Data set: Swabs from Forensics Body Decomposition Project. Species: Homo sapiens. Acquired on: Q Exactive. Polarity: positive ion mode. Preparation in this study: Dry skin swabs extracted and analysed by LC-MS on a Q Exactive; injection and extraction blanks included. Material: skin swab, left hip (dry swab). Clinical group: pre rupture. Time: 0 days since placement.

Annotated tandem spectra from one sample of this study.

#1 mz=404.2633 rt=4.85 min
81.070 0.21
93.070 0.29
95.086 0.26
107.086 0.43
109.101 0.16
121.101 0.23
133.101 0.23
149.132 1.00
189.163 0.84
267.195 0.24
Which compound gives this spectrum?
Fragments: 189.163 C14H21+, 149.132 C11H17+, 107.086 C8H11+, 93.070 C7H9+. C20H38NO7+; most likely C20H34O7 as [M+NH4]+. No structure assigned.

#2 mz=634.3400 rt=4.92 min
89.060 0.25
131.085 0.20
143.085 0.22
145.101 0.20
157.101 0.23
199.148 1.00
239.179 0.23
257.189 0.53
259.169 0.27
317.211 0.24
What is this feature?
C30H52NO13+; most likely C30H48O13 as [M+NH4]+. No structure assigned.

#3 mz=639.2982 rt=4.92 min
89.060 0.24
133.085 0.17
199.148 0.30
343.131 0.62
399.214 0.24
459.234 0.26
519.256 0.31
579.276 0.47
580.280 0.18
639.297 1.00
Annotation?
C30H48NaO13+; most likely C30H48O13 as [M+Na]+. No structure assigned. This ion alone may not settle the call.
